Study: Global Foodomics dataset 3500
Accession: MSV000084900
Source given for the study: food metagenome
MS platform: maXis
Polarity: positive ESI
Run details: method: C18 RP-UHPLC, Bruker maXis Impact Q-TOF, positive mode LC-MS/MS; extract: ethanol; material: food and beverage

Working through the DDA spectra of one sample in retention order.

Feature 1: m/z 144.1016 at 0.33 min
144.1022 100 C7H14NO2+ (precursor)
84.0800 40 C5H10N+ loss of C2H4O2
70.0656 30 C4H8N+ loss of C3H6O2
100.0755 11 C5H10NO+ loss of C2H4O
98.0967 10 C6H12N+ loss of CH2O2
82.0661 8
113.0064 7
84.0451 7 C4H6NO+ loss of C3H8O
102.0548 7 C4H8NO2+ loss of C3H6
130.0980 6
Annotation: Ion formula C7H14NO2+; adduct and structure open. (p = 0.98)

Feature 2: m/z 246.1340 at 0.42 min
200.1284 100 C10H18NO3+ loss of CH2O2
131.0566 39
87.0316 28
182.1174 18 C10H16NO2+ loss of CH2O2 + H2O
171.0115 17
186.0345 12
128.1062 12 C7H14NO+
70.0661 12
118.0865 11 C5H12NO2+
201.1301 9
Annotation: Ion formula C11H20NO5+; adduct and structure open. (p = 0.99).
Chance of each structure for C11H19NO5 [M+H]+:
0.11 CC(C)CC(C(=O)O)N1CC(O)CC1C(=O)O
0.89 something else

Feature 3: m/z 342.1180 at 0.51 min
120.0805 100 C8H10N+
166.0858 44 C9H12NO2+
278.1023 33 C14H16NO5+ loss of CH2O2 + H2O
306.0977 26 C15H16NO6+ loss of 2 H2O
244.0964 21 C14H14NO3+ loss of CH6O5
198.0911 18 C13H12NO+
130.0640 17 C9H8N+
162.0921 15
171.0806 11 C12H11O+
146.0260 11
Annotation: Ion C15H20NO8+, likely [M+H]+ of C15H19NO8; structure open. (p = 0.98).
Chance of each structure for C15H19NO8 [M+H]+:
0.13 O=C(O)C(Cc1ccccc1)NCC(=O)C(O)C(O)C(O)C(=O)O
0.11 O=C(O)C(Cc1ccccc1)NC(=O)C1OC(O)C(O)C(O)C1O (in silico)
0.76 something else

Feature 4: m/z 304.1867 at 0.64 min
86.0964 100 C5H12N+
191.1024 63 C7H15N2O4+
187.1440 35 C9H19N2O2+
142.1226 28 C8H16NO+
74.0607 25 C3H8NO+
173.0917 22 C7H13N2O3+
127.0867 11 C6H11N2O+
87.1004 11
158.0815 8 C7H12NO3+
84.0440 8 C4H6NO+
Annotation: Ion C13H26N3O5+, likely [M+H]+ of C13H25N3O5; structure open. Likely class: Polypeptides. (p = 0.96).
Chance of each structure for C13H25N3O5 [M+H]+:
0.45 Ile-Thr-Ala, CCC(C)C(N)C(=O)NC(C(=O)NC(C)C(=O)O)C(C)O
0.06 Leu-Thr-Ala, CC(C)CC(N)C(=O)NC(C(=O)NC(C)C(=O)O)C(C)O
0.49 something else

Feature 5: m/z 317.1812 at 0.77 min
141.0656 100 C6H9N2O2+
166.0861 63 C9H12NO2+
212.0917 56 C10H14NO4+
187.1066 39 C8H15N2O3+
169.0609 39 C7H9N2O3+
141.1017 37 C7H13N2O+
159.0918 34 C10H11N2+
152.0335 26 C7H6NO3+
229.1190 25
110.0234 21 C5H4NO2+
Annotation: Ion C13H25N4O5+, likely [M+H]+ of C13H24N4O5; structure open. (p = 0.91).
Chance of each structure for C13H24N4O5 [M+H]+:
0.10 Ala-Asn-Ile, CCC(C)C(NC(=O)C(CC(N)=O)NC(=O)C(C)N)C(=O)O
0.04 Ala-Asn-Leu, CC(C)CC(NC(=O)C(CC(N)=O)NC(=O)C(C)N)C(=O)O
0.86 something else

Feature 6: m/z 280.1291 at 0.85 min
120.0806 100 C8H10N+
200.0704 77 C12H10NO2+ loss of CH8N2O2
175.0862 77 C10H11N2O+
91.0541 37 C7H7+
172.0756 31 C11H10NO+
182.0592 29 C12H8NO+ loss of CH10N2O3
103.0543 19 C8H7+
157.0639 15 C11H9O+
131.0491 13 C9H7O+
130.0651 10 C9H8N+
Annotation: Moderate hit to asparaginyl-phenylalanine, NC(=O)CC(N)C(=O)NC(Cc1ccccc1)C(=O)O; C13H17N3O4 as [M+H]+. The formula is firmer than the structure. Compound class: Organic acids and derivatives > Carboxylic acids and derivatives.

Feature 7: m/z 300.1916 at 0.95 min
116.0704 100 C5H10NO2+
86.0970 74 C5H12N+
187.1073 36 C8H15N2O3+
157.1340 14 C8H17N2O+
70.0656 9 C4H8N+
188.1115 5
117.0752 5
185.1660 4
87.0985 4
145.0998 3
Annotation: Ion C14H26N3O4+, likely [M+H]+ of C14H25N3O4; structure open. Likely class: Carboxylic acids and derivatives. (p = 0.95).
Chance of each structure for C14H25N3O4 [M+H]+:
0.50 Ala-Ile-Pro, CCC(C)C(NC(=O)C(C)N)C(=O)N1CCCC1C(=O)O
0.04 Ala-Leu-Pro, CC(C)CC(NC(=O)C(C)N)C(=O)N1CCCC1C(=O)O
0.03 Leu-Ala-Pro, CC(C)CC(N)C(=O)NC(C)C(=O)N1CCCC1C(=O)O
0.43 something else

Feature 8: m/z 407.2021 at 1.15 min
244.1177 100 C11H18NO5+
262.1284 67 C11H20NO6+
230.1015 62 C10H16NO5+
309.1811 44 C16H25N2O4+ loss of CH6O5
150.0906 42 C9H12NO+
226.1060 36
248.1118 33 C10H18NO6+
212.0918 26 C10H14NO4+
201.1235 20 C9H17N2O3+
164.1066 20 C10H14NO+
Annotation: Ion C17H31N2O9+, likely [M+H]+ of C17H30N2O9; structure open. (p = 0.96)

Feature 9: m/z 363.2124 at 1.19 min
186.1124 100 C9H16NO3+
200.1281 97 C10H18NO3+
309.1805 49 C16H25N2O4+ loss of 3 H2O
150.0914 35 C9H12NO+
168.1020 29 C9H14NO2+
164.1066 20 C10H14NO+
218.1379 19 C10H20NO4+
140.0703 19 C7H10NO2+
182.1178 16 C10H16NO2+
152.1064 16 C9H14NO+
Annotation: Ion C16H31N2O7+, likely [M+H]+ of C16H30N2O7; structure open. (p = 0.87)

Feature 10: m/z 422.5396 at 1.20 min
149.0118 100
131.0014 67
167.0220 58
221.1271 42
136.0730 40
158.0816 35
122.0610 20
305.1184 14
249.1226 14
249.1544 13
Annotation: No confident match or formula.

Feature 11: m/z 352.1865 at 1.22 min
143.1176 100 C7H15N2O+
136.0759 42 C8H10NO+
72.0812 41 C4H10N+
120.0813 30 C8H10N+
165.0539 28 C9H9O3+
182.0822 23
235.1094 10 C15H13N3+•
123.0432 10 C7H7O2+
130.0654 8 C9H8N+
116.0704 7 C5H10NO2+
Annotation: Ion C17H26N3O5+, likely [M+H]+ of C17H25N3O5; structure open. Likely class: Polypeptides. (p = 0.95).
Chance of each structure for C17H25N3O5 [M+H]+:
0.51 Ala-Val-Tyr, CC(N)C(=O)NC(C(=O)NC(Cc1ccc(O)cc1)C(=O)O)C(C)C
0.10 Val-Ala-Tyr, CC(NC(=O)C(N)C(C)C)C(=O)NC(Cc1ccc(O)cc1)C(=O)O
0.08 Gly-Leu-Tyr, CC(C)CC(NC(=O)CN)C(=O)NC(Cc1ccc(O)cc1)C(=O)O
0.31 something else

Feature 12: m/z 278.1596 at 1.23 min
186.1120 100 C9H16NO3+ loss of C3H8O3
168.1008 35 C9H14NO2+
242.1393 24 C12H20NO4+ loss of 2 H2O
120.0806 19 C8H10N+
131.0559 16
260.1517 15
87.0326 13
150.0908 12 C9H12NO+
187.1175 11
224.1287 9
Annotation: Ion C12H24NO6+, likely [M+H]+ of C12H23NO6; structure open. (p = 0.97)
